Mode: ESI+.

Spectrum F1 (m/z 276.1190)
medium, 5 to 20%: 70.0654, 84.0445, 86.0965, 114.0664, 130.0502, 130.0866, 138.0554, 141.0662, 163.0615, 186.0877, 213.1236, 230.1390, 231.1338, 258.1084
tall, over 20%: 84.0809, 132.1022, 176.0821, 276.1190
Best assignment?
Tentative composition C10H18N3O6+. Class: Carboxylic acids and derivatives. Confidence 0.86. It comes off at 0.3 min.
Assigned peaks: 70.0654: C4H8N+ | 84.0445: C4H6NO+ (C6H12N2O5 lost) | 84.0809: C5H10N+ (C5H8N2O6 lost) | 86.0965: C5H12N+ (C5H6N2O6 lost) | 114.0664: C4H8N3O+ (C6H10O5 lost) | 130.0502: C5H8NO3+ (C5H10N2O3 lost) | 130.0866: C6H12NO2+ (C4H6N2O4 lost) | 132.1022: C6H14NO2+ (C4H4N2O4 lost) | 138.0554: C7H8NO2+ (C3H10N2O4 lost) | 141.0662: C6H9N2O2+ (C4H9NO4 lost) | 176.0821: C9H10N3O+ (CH8O5 lost) | 186.0877: C7H12N3O3+ (C3H6O3 lost) | 258.1084: C10H16N3O5+ (H2O lost) | 276.1190: precursor

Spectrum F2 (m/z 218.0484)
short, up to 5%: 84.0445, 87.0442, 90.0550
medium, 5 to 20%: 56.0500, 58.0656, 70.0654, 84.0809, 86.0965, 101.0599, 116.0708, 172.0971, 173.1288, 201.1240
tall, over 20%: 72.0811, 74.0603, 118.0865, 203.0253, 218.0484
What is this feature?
Tentative composition C8H12NO4S+. Another ion of the same compound would help confirm this. Confidence 0.60. It comes off at 0.3 min.
Assigned peaks: 56.0500: C3H6N+ (C5H6O4S lost) | 58.0656: C3H8N+ (C5H4O4S lost) | 70.0654: C4H8N+ (C4H4O4S lost) | 72.0811: C4H10N+ (C4H2O4S lost) | 74.0603: C3H8NO+ (C5H4O3S lost) | 84.0445: C4H6NO+ (C4H6O3S lost) | 84.0809: C5H10N+ (C3H2O4S lost) | 86.0965: C5H12N+ (C3O4S lost) | 101.0599: C5H9O2+ (C3H3NO2S lost) | 116.0708: C5H10NO2+ (C3H2O2S lost) | 118.0865: C5H12NO2+ (C3O2S lost) | 203.0253: C7H9NO4S+• | 218.0484: precursor

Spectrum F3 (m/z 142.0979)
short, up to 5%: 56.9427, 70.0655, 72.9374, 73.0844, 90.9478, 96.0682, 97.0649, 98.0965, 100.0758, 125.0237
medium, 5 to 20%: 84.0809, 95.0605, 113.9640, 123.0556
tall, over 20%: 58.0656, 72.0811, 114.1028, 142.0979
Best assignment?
Composition C6H12N3O+; not identified further. Confidence 0.95. It comes off at 0.4 min.
Candidates for C6H11N3O [M+H]+, with the chance of each: 2-imino-1,5,5-trimethylimidazolidin-4-one, CN1C(=N)NC(=O)C1(C)C 31% | not listed 69%
Assigned peaks: 58.0656: C3H8N+ (C3H4N2O lost) | 72.0811: C4H10N+ (C2H2N2O lost) | 84.0809: C5H10N+ (CH2N2O lost) | 95.0605: C5H7N2+ (CH5NO lost) | 114.1028: C5H12N3+ (CO lost) | 142.0979: precursor

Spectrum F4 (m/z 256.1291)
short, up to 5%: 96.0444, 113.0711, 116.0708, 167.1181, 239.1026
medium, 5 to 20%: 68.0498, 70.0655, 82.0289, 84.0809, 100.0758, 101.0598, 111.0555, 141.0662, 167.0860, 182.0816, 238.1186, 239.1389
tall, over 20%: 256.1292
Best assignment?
Ion C11H18N3O4+; neutral C11H17N3O4, RDBE 5; structure open. It comes off at 0.4 min.
Assigned peaks: 68.0498: C4H6N+ (C7H12N2O4 lost) | 70.0655: C4H8N+ (C7H10N2O4 lost) | 82.0289: C4H4NO+ (C7H14N2O3 lost) | 84.0809: C5H10N+ (C6H8N2O4 lost) | 96.0444: C5H6NO+ (C6H12N2O3 lost) | 100.0758: C5H10NO+ (C6H8N2O3 lost) | 101.0598: C5H9O2+ (C6H9N3O2 lost) | 111.0555: C5H7N2O+ (C6H11NO3 lost) | 113.0711: C5H9N2O+ (C6H9NO3 lost) | 116.0708: C5H10NO2+ (C6H8N2O2 lost) | 141.0662: C6H9N2O2+ (C5H9NO2 lost) | 167.1181: C9H15N2O+ (C2H3NO3 lost) | 182.0816: C9H12NO3+ (C2H6N2O lost) | 238.1186: C11H16N3O3+ (H2O lost) | 239.1026: C11H15N2O4+ (NH3 lost) | 256.1292: precursor

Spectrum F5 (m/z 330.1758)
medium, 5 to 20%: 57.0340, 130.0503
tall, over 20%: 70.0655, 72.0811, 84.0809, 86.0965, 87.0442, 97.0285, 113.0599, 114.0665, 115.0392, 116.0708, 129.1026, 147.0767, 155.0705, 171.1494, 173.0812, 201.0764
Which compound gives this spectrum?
Composition C12H28NO9+; not identified further. Confidence 0.94. It comes off at 0.4 min.
Assigned peaks: 57.0340: C3H5O+ | 87.0442: C4H7O2+ | 97.0285: C5H5O2+ | 113.0599: C6H9O2+ | 115.0392: C5H7O3+ | 155.0705: C8H11O3+ (C4H17NO6 lost) | 173.0812: C8H13O4+ (C4H15NO5 lost) | 201.0764: C9H13O5+ (C3H15NO4 lost)

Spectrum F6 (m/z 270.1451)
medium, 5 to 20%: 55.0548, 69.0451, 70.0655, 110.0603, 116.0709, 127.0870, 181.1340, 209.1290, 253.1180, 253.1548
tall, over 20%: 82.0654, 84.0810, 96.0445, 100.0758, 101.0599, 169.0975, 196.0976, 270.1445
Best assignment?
Tentative composition C12H20N3O4+. Confidence 0.63. It comes off at 0.5 min.
Assigned peaks: 55.0548: C4H7+ | 69.0451: C3H5N2+ | 70.0655: C4H8N+ | 82.0654: C5H8N+ (C7H12N2O4 lost) | 84.0810: C5H10N+ (C7H10N2O4 lost) | 96.0445: C5H6NO+ (C7H14N2O3 lost) | 100.0758: C5H10NO+ (C7H10N2O3 lost) | 101.0599: C5H9O2+ (C7H11N3O2 lost) | 110.0603: C6H8NO+ (C6H12N2O3 lost) | 116.0709: C5H10NO2+ (C7H10N2O2 lost) | 127.0870: C6H11N2O+ (C6H9NO3 lost) | 169.0975: C8H13N2O2+ (C4H7NO2 lost) | 181.1340: C10H17N2O+ (C2H3NO3 lost) | 196.0976: C10H14NO3+ (C2H6N2O lost) | 209.1290: C11H17N2O2+ (CH3NO2 lost) | 253.1180: C12H17N2O4+ (NH3 lost) | 270.1445: precursor

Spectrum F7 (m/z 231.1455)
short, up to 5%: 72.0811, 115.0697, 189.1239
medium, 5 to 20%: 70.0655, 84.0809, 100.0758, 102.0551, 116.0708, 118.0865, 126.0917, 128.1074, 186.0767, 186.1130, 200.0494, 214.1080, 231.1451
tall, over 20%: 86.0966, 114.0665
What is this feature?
Ion C9H19N4O3+, likely [M+H]+ of C9H18N4O3; structure open. Class: Carboxylic acids and derivatives. Confidence 0.95. It comes off at 0.5 min.
Candidates for C9H18N4O3 [M+H]+, with the chance of each: CC(C)C(NC(=O)CN(C)C(=N)N)C(=O)O 19% | CC(NC(=N)N)C(=O)NC(C(=O)O)C(C)C (in silico) 5% | not listed 76%
Assigned peaks: 70.0655: C4H8N+ (C5H11N3O3 lost) | 72.0811: C4H10N+ (C5H9N3O3 lost) | 84.0809: C5H10N+ (C4H9N3O3 lost) | 86.0966: C5H12N+ (C4H7N3O3 lost) | 100.0758: C5H10NO+ (C4H9N3O2 lost) | 102.0551: C4H8NO2+ (C5H11N3O lost) | 114.0665: C4H8N3O+ (C5H11NO2 lost) | 118.0865: C5H12NO2+ (C4H7N3O lost) | 126.0917: C7H12NO+ (C2H7N3O2 lost) | 128.1074: C7H14NO+ (C2H5N3O2 lost) | 189.1239: C8H17N2O3+ (CH2N2 lost) | 231.1451: precursor

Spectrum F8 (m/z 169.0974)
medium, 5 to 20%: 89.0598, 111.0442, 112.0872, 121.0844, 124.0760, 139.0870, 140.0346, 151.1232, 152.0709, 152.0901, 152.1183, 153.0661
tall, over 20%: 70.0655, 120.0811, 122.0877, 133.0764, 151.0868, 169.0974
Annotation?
Composition C8H13N2O2+; not identified further. Confidence 1.00. It comes off at 0.5 min.
Assigned peaks: 70.0655: C4H8N+ (C4H5NO2 lost) | 111.0442: C6H7O2+ (C2H6N2 lost) | 124.0760: C7H10NO+ (CH3NO lost) | 133.0764: C8H9N2+ (2 H2O lost) | 139.0870: C7H11N2O+ (CH2O lost) | 151.0868: C8H11N2O+ (H2O lost) | 152.0709: C8H10NO2+ (NH3 lost) | 153.0661: C7H9N2O2+ (CH4 lost) | 169.0974: precursor

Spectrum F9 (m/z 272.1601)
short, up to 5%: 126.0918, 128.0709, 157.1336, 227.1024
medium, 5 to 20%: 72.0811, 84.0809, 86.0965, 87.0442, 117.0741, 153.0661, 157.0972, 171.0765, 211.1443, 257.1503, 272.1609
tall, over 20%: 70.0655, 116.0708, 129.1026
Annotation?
Ion C12H22N3O4+, likely [M+H]+ of C12H21N3O4; structure open. Class: Carboxylic acids and derivatives. Confidence 0.96. It comes off at 0.6 min.
Candidates for C12H21N3O4 [M+H]+, with the chance of each: Gly-Val-Pro, CC(C)C(NC(=O)CN)C(=O)N1CCCC1C(=O)O 13% | CCC(C)C(NC(N)=O)C(=O)N1CCCC1C(=O)O (in silico) 4% | not listed 83%
Assigned peaks: 70.0655: C4H8N+ | 72.0811: C4H10N+ | 84.0809: C5H10N+ (C7H12N2O4 lost) | 86.0965: C5H12N+ (C7H10N2O4 lost) | 87.0442: C4H7O2+ (C8H15N3O2 lost) | 116.0708: C5H10NO2+ (C7H12N2O2 lost) | 128.0709: C6H10NO2+ (C6H12N2O2 lost) | 129.1026: C6H13N2O+ (C6H9NO3 lost) | 153.0661: C7H9N2O2+ (C5H13NO2 lost) | 157.0972: C7H13N2O2+ (C5H9NO2 lost) | 171.0765: C7H11N2O3+ (C5H11NO lost) | 211.1443: C11H19N2O2+ (CH3NO2 lost) | 227.1024: C10H15N2O4+ (C2H7N lost) | 272.1609: precursor

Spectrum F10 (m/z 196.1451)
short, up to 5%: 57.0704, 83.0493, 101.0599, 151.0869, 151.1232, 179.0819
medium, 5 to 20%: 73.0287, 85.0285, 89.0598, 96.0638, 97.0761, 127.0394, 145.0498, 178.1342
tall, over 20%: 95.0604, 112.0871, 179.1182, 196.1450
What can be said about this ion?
Ion C10H18N3O+, likely [M+H]+ of C10H17N3O; structure open. Class: Fatty Acyls. Confidence 0.97. It comes off at 0.7 min.
Assigned peaks: 95.0604: C5H7N2+ (C5H11NO lost) | 97.0761: C5H9N2+ (C5H9NO lost) | 112.0871: C5H10N3+ (C5H8O lost) | 151.0869: C8H11N2O+ (C2H7N lost) | 178.1342: C10H16N3+ (H2O lost) | 179.1182: C10H15N2O+ (NH3 lost) | 196.1450: precursor

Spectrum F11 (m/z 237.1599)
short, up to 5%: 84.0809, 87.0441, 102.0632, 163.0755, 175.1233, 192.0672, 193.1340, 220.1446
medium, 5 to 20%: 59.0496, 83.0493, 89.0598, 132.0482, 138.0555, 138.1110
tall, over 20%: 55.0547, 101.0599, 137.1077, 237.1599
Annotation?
Composition C13H21N2O2+; not identified further. Confidence 0.99. It comes off at 0.7 min.
Assigned peaks: 55.0547: C4H7+ (C9H14N2O2 lost) | 59.0496: C3H7O+ (C10H14N2O lost) | 83.0493: C5H7O+ (C8H14N2O lost) | 84.0809: C5H10N+ (C8H11NO2 lost) | 87.0441: C4H7O2+ (C9H14N2 lost) | 101.0599: C5H9O2+ (C8H12N2 lost) | 137.1077: C8H13N2+ (C5H8O2 lost) | 138.0555: C7H8NO2+ (C6H13N lost) | 163.0755: C10H11O2+ (C3H10N2 lost) | 175.1233: C11H15N2+ (C2H6O2 lost) | 193.1340: C11H17N2O+ (C2H4O lost) | 237.1599: precursor

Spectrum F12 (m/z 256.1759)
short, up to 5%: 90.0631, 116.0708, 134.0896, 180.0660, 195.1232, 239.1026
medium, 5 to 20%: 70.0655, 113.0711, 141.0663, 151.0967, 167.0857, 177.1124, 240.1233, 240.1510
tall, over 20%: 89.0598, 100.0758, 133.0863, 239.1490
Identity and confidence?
Composition C10H26NO6+; not identified further. Class: Organooxygen compounds. Confidence 1.00. It comes off at 0.9 min.
Assigned peaks: 89.0598: C4H9O2+ (C6H17NO4 lost) | 133.0863: C6H13O3+ (C4H13NO3 lost) | 151.0967: C6H15O4+ (C4H11NO2 lost) | 177.1124: C8H17O4+ (C2H9NO2 lost) | 239.1490: C10H23O6+ (NH3 lost)

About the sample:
Species: Homo sapiens
Instrument: Q Exactive
Study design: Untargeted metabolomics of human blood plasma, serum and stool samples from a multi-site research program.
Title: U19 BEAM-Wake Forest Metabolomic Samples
Tags: Serum, Plasma, Fecal
